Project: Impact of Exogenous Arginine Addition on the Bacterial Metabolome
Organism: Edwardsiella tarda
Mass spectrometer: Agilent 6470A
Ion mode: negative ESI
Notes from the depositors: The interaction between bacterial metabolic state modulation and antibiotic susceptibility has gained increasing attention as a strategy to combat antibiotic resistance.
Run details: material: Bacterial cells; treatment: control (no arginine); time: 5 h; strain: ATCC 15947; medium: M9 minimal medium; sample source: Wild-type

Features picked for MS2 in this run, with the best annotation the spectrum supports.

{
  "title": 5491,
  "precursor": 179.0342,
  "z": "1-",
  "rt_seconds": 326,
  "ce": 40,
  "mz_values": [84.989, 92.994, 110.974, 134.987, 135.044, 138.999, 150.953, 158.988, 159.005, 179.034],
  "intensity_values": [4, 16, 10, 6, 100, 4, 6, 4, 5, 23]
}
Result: Ion C9H7O4-, likely [M-H]- of C9H8O4; structure open.
Peaks: 179.034 precursor; 135.044 C8H7O2- (loss of CO2)

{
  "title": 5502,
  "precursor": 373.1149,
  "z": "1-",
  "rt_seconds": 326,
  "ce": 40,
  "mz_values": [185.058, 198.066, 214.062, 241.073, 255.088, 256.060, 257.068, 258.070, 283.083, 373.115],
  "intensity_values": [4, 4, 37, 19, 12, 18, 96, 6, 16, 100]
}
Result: Ion C17H17N4O6-, likely [M-H]- of C17H18N4O6; structure open.
Peaks: 373.115 precursor; 283.083 C14H11N4O3- (loss of C3H6O3); 257.068 C12H9N4O3-; 256.060 C14H10NO4-; 241.073 C12H9N4O2-; 214.062 C11H8N3O2-; 198.066 C11H8N3O-

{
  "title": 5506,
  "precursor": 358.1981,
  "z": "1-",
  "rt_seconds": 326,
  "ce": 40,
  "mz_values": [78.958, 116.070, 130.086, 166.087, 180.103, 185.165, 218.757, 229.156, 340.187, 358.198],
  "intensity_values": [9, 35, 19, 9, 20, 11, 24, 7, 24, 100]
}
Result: Ion C16H28N3O6-, likely [M-H]- of C16H29N3O6; structure open.
Peaks: 358.198 precursor; 340.187 C16H26N3O5- (loss of H2O); 229.156 C11H21N2O3-; 185.165 C10H21N2O-; 180.103 C10H14NO2-; 166.087 C9H12NO2-; 130.086 C6H12NO2-; 116.070 C5H10NO2-
Structure candidates for C16H29N3O6 [M-H]-, most likely first: Glu-Leu-Val, CC(C)CC(NC(=O)C(N)CCC(=O)O)C(=O)NC(C(=O)O)C(C)C: 18%; Glu-Ile-Val, CCC(C)C(NC(=O)C(N)CCC(=O)O)C(=O)NC(C(=O)O)C(C)C: 10%; not listed: 72%

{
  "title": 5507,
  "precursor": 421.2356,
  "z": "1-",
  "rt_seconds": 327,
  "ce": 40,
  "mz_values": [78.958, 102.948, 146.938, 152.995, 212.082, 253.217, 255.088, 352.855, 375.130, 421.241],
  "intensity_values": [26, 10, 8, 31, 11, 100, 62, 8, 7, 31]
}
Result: Ion C20H38O7P-, likely [M-H]- of C20H39O7P; structure open.
Peaks: 253.217 C16H29O2-; 152.995 C3H6O5P-; 78.958 O3P-
Structure candidates for C20H39O7P [M-H]-, most likely first: CCCCCCC=CCCCCCCCC(=O)OCC(O)COP(=O)(O)OC (in silico): 7%; not listed: 93%

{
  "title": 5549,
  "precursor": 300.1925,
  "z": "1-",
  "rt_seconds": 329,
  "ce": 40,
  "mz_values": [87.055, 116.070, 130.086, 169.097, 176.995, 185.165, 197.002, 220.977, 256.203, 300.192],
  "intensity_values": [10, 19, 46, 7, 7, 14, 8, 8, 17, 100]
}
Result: Ion C14H26N3O4-, likely [M-H]- of C14H27N3O4; structure open.
Peaks: 300.192 precursor; 256.203 C13H26N3O2- (loss of CO2); 185.165 C10H21N2O-; 169.097 C8H13N2O2-; 130.086 C6H12NO2-; 116.070 C5H10NO2-; 87.055 C3H7N2O-

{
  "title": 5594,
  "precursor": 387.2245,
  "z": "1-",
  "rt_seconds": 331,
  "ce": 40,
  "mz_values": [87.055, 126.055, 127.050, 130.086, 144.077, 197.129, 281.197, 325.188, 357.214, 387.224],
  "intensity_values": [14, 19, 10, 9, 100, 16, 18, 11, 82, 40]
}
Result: Ion C17H31N4O6-, likely [M-H]- of C17H32N4O6; structure open.
Peaks: 387.224 precursor; 357.214 C16H29N4O5- (loss of CH2O); 197.129 C10H17N2O2-; 144.077 C5H10N3O2-; 130.086 C6H12NO2-; 127.050 C5H7N2O2-; 126.055 C6H8NO2-; 87.055 C3H7N2O-

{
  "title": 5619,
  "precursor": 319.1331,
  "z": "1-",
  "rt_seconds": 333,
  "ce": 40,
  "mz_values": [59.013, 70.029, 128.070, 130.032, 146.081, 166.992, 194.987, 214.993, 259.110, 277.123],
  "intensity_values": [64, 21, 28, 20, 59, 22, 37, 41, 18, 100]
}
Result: Ion formula C13H23N2O5S-; adduct and structure open. Class: Carboxylic acids and derivatives.
Peaks: 277.123 C11H21N2O4S- (loss of C2H2O); 259.110 C11H19N2O3S- (loss of C2H4O2); 146.081 C6H12NO3-; 130.032 C5H8NOS-; 128.070 C6H10NO2-; 70.029 C3H4NO-; 59.013 C2H3O2-

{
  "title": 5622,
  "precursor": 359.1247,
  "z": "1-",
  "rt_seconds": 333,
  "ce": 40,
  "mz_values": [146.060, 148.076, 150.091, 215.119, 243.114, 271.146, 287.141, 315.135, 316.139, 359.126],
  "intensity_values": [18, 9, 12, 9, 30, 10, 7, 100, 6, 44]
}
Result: Ion C18H19N2O6-, likely [M-H]- of C18H20N2O6; structure open.
Peaks: 359.126 precursor; 315.135 C17H19N2O4- (loss of CO2); 287.141 C16H19N2O3- (loss of C2O3); 243.114 C14H15N2O2-; 215.119 C13H15N2O-; 150.091 C9H12NO-; 148.076 C9H10NO-; 146.060 C9H8NO-
Structure candidates for C18H20N2O6 [M-H]-, most likely first: CC1=C(CCC(=O)O)C(=Cc2[nH]c(C=O)c(C)c2CCC(=O)O)NC1=O (in silico): 12%; not listed: 88%

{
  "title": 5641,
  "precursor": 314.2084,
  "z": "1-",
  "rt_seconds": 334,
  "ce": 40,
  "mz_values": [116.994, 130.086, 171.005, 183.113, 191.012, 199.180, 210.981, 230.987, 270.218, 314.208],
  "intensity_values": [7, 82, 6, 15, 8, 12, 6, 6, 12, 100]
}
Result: Ion C15H28N3O4-, likely [M-H]- of C15H29N3O4; structure open.
Peaks: 314.208 precursor; 270.218 C14H28N3O2- (loss of CO2); 199.180 C11H23N2O-; 183.113 C9H15N2O2-; 130.086 C6H12NO2-; 116.994 C2HN2O4-

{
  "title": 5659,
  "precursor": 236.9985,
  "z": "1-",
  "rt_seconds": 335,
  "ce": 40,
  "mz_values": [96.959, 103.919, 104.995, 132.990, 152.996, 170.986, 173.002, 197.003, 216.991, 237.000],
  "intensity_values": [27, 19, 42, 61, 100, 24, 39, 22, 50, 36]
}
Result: Ion formula C6H3F6O3-; adduct and structure open.
Peaks: 237.000 precursor; 216.991 C6H2F5O3- (loss of HF); 173.002 C5H2F5O- (loss of CHFO2); 170.986 C5F5O- (loss of CH3FO2); 152.996 C5HF4O- (loss of CH2F2O2); 132.990 C5F3O-; 104.995 C4F3-

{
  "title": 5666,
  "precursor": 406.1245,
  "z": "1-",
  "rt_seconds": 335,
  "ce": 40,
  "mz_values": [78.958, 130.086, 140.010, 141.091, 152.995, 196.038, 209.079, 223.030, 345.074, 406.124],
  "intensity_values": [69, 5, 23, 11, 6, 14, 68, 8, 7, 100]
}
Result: Ion formula C14H26NNaO9P-; adduct and structure open. This ion alone may not settle the call.
Peaks: 406.124 precursor; 209.079 C9H14NaO4-; 141.091 C8H13O2-; 130.086 C6H12NO2-; 78.958 O3P-

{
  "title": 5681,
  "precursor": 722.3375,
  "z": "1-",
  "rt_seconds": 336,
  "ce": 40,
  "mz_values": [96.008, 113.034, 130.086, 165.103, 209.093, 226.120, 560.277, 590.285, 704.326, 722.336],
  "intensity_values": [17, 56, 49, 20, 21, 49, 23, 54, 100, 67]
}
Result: Formula C40H48F3N3O6 ([M-H]-), rings plus double bonds: 17. No structure assigned.
Peaks: 722.336 precursor; 704.326 C40H45F3N3O5- (loss of H2O); 130.086 C6H12NO2-; 113.034 C4H5N2O2-; 96.008 C4H2NO2-
